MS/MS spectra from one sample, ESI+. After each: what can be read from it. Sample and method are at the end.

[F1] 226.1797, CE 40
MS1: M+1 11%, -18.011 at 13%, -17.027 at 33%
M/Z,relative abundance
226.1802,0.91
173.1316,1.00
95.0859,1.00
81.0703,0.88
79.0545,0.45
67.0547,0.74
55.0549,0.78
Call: Ion formula C13H24NO2+; adduct and structure open. Confidence 0.98. tR 2.7 min.

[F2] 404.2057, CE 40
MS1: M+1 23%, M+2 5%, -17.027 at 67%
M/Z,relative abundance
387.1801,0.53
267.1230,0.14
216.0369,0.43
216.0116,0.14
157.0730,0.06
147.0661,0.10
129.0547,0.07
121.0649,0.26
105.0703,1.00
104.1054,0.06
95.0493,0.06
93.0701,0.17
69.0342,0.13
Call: Likely formula C22H26O6 ([M+NH4]+, ion C22H30NO6+). Confidence 0.95. tR 2.9 min.
Ranked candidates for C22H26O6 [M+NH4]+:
  Cc1ccc(C2OC3COC(c4ccc(C)cc4)OC3C(C(O)CO)O2)cc1: 0.47
  Cc1cccc(C2OC3COC(c4cccc(C)c4)OC3C(C(O)CO)O2)c1: 0.06
  Cc1ccccc1C1OC2COC(c3ccccc3C)OC2C(C(O)CO)O1: 0.05
  Cc1ccc(C2OCC(C3OC(c4ccc(C)cc4)OC3C(O)CO)O2)cc1: 0.04
  none of these: 0.38

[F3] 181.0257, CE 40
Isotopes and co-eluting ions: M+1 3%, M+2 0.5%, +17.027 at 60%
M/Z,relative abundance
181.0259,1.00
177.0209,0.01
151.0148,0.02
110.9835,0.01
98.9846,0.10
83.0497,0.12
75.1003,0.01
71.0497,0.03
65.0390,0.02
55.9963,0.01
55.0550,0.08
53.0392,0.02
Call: Ion formula C5H10O5P+; adduct and structure open. Confidence 0.96. tR 3.8 min.
Ranked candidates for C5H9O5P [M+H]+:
  O=P12OCC(CO)(CO1)CO2: 0.31
  O=P1(O)OCC2(COC2)CO1 (in silico): 0.06
  none of these: 0.63

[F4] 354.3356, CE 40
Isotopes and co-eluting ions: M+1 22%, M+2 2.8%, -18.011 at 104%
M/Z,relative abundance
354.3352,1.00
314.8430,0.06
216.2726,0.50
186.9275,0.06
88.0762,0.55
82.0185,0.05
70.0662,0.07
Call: No annotation. tR 2.7 min.

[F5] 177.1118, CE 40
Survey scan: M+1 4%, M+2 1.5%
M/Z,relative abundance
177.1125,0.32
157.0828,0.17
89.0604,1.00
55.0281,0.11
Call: Ion formula C8H17O4+; adduct and structure open. Confidence 1.00. tR 3.5 min.

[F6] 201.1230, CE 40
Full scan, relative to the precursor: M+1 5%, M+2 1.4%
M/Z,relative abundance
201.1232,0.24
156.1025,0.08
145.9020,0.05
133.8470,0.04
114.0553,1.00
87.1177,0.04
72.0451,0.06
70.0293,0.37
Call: Ion formula C9H17N2O3+; adduct and structure open. Class: Oxazinanes. Confidence 0.95. tR 3.3 min.

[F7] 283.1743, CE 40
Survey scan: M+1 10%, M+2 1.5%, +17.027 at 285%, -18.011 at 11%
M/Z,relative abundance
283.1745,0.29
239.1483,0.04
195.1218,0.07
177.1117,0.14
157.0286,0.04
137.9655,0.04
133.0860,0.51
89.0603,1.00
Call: [M+H]+ of Hexaethylene glycol (C12H26O7); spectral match. OCCOCCOCCOCCOCCOCCO. Compound class: Organooxygen compounds. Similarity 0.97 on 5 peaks. tR 3.4 min.

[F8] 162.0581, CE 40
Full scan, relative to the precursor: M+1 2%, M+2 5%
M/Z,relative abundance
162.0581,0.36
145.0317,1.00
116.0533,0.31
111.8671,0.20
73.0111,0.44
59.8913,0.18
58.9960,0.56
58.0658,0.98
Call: Likely formula C6H11NO2S ([M+H]+, ion C6H12NO2S+). Class: Carboxylic acids and derivatives. Confidence 0.93. tR 3.7 min.
Ranked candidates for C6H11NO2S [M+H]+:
  CC1(C)NC(C(=O)O)CS1: 0.29
  2-ethyl-1,3-thiazolidine-4-carboxylic acid, CCC1NC(C(=O)O)CS1: 0.24
  6-methylthiomorpholine-3-carboxylic acid, CC1CNC(C(=O)O)CS1: 0.04
  none of these: 0.43

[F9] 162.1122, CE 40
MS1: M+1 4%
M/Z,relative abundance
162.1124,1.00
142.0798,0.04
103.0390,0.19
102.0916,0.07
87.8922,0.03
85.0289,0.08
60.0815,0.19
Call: Ion formula C7H16NO3+; adduct and structure open. Confidence 1.00. tR 9.4 min.

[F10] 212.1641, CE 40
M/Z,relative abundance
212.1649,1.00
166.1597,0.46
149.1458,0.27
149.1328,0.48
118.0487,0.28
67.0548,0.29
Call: Ion formula C12H22NO2+; adduct and structure open. Class: Carboxylic acids and derivatives. Confidence 0.99. tR 3.4 min.

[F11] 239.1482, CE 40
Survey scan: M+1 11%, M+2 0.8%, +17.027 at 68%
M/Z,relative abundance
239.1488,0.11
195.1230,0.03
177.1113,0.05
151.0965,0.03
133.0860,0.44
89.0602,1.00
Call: Ion formula C10H23O6+; adduct and structure open. Class: Organooxygen compounds. Confidence 1.00. tR 3.4 min.

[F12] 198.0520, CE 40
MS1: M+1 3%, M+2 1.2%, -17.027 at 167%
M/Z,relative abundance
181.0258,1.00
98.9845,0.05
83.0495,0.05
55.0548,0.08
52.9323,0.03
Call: Ion formula C5H13NO5P+; adduct and structure open. This ion alone may not settle the call. Confidence 0.94. tR 3.8 min.

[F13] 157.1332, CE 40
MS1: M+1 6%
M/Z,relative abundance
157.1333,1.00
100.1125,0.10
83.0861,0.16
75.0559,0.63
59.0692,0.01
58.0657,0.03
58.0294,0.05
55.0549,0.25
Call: Likely formula C8H16N2O ([M+H]+, ion C8H17N2O+). Confidence 0.94. tR 3.4 min.
Ranked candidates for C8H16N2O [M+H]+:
  1-cyclohexyl-3-methylurea, CNC(=O)NC1CCCCC1: 0.36
  none of these: 0.64

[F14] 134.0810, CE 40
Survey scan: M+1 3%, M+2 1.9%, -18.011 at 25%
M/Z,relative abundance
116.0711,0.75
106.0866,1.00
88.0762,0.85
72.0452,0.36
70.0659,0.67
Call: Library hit: N,N-Bis(2-hydroxyethyl)formamide; C5H11NO3; [M+H]+; O=CN(CCO)CCO. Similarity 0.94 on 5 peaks. tR 5.2 min.

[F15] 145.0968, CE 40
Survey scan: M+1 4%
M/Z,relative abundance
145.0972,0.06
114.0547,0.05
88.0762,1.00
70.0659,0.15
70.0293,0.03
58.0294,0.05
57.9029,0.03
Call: Ion formula C6H13N2O2+; adduct and structure open. Confidence 1.00. tR 3.6 min.

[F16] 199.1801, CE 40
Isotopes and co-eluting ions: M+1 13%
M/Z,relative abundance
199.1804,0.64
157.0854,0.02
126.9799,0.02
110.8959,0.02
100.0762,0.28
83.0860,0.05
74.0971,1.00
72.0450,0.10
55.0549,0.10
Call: Likely formula C11H22N2O ([M+H]+, ion C11H23N2O+). Class: Organic carbonic acids and derivatives. Confidence 0.96. tR 3.0 min.
Ranked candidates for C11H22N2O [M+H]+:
  3-cyclohexyl-1,1-diethylurea, CCN(CC)C(=O)NC1CCCCC1: 0.20
  none of these: 0.80

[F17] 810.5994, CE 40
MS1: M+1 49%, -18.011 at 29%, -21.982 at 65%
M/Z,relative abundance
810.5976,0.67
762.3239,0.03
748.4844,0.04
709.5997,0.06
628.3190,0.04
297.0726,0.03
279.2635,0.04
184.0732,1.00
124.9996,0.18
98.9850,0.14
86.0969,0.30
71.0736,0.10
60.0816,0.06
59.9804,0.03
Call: Fragments are those of a phosphatidylcholine. Mass fits PC 38:4, C46H84NO8P, as [M+H]+. Sum composition; the individual chains are not resolved. tR 2.6 min.

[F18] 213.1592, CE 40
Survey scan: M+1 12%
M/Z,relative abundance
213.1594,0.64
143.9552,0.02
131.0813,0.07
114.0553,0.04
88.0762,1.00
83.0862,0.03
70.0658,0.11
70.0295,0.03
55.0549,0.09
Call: Ion formula C11H21N2O2+; adduct and structure open. Class: Oxazinanes. Confidence 1.00. tR 3.2 min.

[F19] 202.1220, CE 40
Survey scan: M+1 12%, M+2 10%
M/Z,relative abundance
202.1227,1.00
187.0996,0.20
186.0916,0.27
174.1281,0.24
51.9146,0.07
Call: Ion formula C13H16NO+; adduct and structure open. Confidence 0.99. tR 3.2 min.

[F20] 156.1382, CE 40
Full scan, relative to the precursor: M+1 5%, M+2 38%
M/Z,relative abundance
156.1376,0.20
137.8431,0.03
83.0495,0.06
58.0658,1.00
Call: Ion formula C9H18NO+; adduct and structure open. Confidence 0.99. tR 3.4 min.
Ranked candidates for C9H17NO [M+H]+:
  Triacetonamine, CC1(C)CC(=O)CC(C)(C)N1: 0.18
  none of these: 0.82

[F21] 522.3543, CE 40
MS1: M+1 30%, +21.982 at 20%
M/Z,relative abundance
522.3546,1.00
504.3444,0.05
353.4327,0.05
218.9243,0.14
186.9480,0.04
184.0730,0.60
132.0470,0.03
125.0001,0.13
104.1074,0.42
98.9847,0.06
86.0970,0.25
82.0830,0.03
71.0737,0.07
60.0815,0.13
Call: Level 3: LPC 18:1 | C26H52NO7P | [M+H]+. tR 3.1 min.

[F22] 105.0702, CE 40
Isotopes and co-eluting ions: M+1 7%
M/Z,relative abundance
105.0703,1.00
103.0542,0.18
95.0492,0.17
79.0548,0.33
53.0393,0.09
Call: Ion formula C8H9+; adduct and structure open. Confidence 1.00. tR 2.9 min.

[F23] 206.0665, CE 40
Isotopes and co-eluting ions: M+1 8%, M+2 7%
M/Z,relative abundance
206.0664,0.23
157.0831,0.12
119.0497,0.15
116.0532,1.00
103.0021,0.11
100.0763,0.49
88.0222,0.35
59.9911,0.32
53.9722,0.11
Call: Likely formula C8H15NOS2 ([M+H]+, ion C8H16NOS2+). Confidence 0.94. tR 3.0 min.
Ranked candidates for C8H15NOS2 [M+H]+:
  oxiran-2-ylmethyl N,N-diethylcarbamodithioate, CCN(CC)C(=S)SCC1CO1: 0.17
  2-oxopropyl N,N-diethylcarbamodithioate, CCN(CC)C(=S)SCC(C)=O: 0.09
  none of these: 0.74

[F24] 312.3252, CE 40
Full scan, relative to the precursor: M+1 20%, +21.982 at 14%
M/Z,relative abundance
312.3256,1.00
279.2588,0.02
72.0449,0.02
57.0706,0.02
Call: Ion formula C20H42NO+; adduct and structure open. Confidence 0.98. tR 2.7 min.

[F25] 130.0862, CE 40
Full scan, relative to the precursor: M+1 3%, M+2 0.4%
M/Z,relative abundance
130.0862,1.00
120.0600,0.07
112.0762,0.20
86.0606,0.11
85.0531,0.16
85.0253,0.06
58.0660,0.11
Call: Ion formula C6H12NO2+; adduct and structure open. Confidence 0.94. tR 4.9 min.

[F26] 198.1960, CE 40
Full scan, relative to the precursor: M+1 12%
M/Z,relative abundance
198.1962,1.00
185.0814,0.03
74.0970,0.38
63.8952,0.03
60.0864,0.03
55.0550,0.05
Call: Ion formula C11H24N3+; adduct and structure open. Confidence 0.94. tR 8.0 min.
Ranked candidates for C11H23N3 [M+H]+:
  1-butan-2-yl-5,5-diethyl-4H-imidazol-2-amine, CCC(C)N1C(N)=NCC1(CC)CC: 0.22
  2-cyclohexyl-1-methyl-1-propan-2-ylguanidine, CC(C)N(C)C(N)=NC1CCCCC1: 0.09
  1,5-dibutyl-4,5-dihydroimidazol-2-amine, CCCCC1CN=C(N)N1CCCC: 0.07
  none of these: 0.62

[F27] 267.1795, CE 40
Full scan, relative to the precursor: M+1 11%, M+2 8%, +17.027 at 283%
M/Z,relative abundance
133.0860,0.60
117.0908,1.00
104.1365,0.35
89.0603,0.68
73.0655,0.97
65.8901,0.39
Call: Likely formula C12H26O6 ([M+H]+, ion C12H27O6+). Class: Organooxygen compounds. Confidence 0.99. tR 3.1 min.
Ranked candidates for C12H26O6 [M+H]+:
  3,6,9,12,15-Pentaoxaheptadecan-1-ol, CCOCCOCCOCCOCCOCCO: 0.43
  none of these: 0.57

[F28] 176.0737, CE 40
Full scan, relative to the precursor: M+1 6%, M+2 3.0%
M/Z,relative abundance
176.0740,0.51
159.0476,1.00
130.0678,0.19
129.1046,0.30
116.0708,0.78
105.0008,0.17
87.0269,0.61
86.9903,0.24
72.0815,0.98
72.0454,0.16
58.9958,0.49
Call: Likely formula C7H13NO2S ([M+H]+, ion C7H14NO2S+). Class: Carboxylic acids and derivatives. Confidence 0.95. tR 3.4 min.
Ranked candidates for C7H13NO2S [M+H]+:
  2-propyl-1,3-thiazolidine-4-carboxylic acid, CCCC1NC(C(=O)O)CS1: 0.42
  2-propan-2-yl-1,3-thiazolidine-4-carboxylic acid, CC(C)C1NC(C(=O)O)CS1: 0.15
  none of these: 0.43

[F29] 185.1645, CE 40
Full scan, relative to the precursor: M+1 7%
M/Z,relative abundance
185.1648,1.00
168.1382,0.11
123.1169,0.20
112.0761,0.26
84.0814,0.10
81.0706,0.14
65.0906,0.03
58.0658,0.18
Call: Ion formula C10H21N2O+; adduct and structure open. Confidence 1.00. tR 10.1 min.

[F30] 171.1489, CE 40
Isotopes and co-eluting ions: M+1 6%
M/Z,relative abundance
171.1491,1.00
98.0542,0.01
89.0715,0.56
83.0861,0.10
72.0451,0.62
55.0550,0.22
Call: Likely formula C9H18N2O ([M+H]+, ion C9H19N2O+). Confidence 0.89. tR 3.1 min.
Ranked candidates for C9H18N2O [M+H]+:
  3-Cyclohexyl-1,1-dimethylurea, CN(C)C(=O)NC1CCCCC1: 0.15
  none of these: 0.85

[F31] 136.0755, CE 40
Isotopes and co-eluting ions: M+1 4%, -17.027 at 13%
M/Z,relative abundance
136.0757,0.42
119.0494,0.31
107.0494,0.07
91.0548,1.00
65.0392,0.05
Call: Ion formula C8H10NO+; adduct and structure open. Possibly formed in the source. Confidence 1.00. tR 9.3 min.

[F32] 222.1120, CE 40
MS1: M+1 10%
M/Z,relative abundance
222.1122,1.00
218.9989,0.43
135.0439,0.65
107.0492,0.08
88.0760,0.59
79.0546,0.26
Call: Likely formula C12H15NO3 ([M+H]+, ion C12H16NO3+). Confidence 0.96. tR 3.2 min.
Ranked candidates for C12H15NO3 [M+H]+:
  2-morpholin-4-yl-2-phenylacetic acid, O=C(O)C(c1ccccc1)N1CCOCC1: 0.30
  none of these: 0.70

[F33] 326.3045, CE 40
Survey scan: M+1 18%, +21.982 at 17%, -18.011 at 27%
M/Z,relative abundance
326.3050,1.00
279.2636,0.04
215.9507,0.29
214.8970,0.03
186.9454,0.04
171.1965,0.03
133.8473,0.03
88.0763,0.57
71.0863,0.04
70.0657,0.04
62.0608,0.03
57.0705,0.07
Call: Ion formula C20H40NO2+; adduct and structure open. Confidence 1.00. tR 2.7 min.
Ranked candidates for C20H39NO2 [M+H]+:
  1-morpholin-4-ylhexadecan-1-one, CCCCCCCCCCCCCCCC(=O)N1CCOCC1: 0.14
  none of these: 0.86

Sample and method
Acquired on: Thermo Q Exactive Orbitrap
Study design: Cell culture medium (DMEM with 10% fetal bovine serum) was treated with or without hydrogen peroxide to find catabolic products of tryptophan. The metabolomes of treated and untreated medium were compared by untargeted LC-MS.
Material: DMEM with 10% fetal bovine serum
Run type: medium control
Sample metadata: group: +DON; chromatography: HILIC; SeQuant ZIC-pHILIC 5um polymer, 150x2.1mm
Title: Identifying a tryptophan derivative in hydrogen peroxide-treated cell culture medium
Repository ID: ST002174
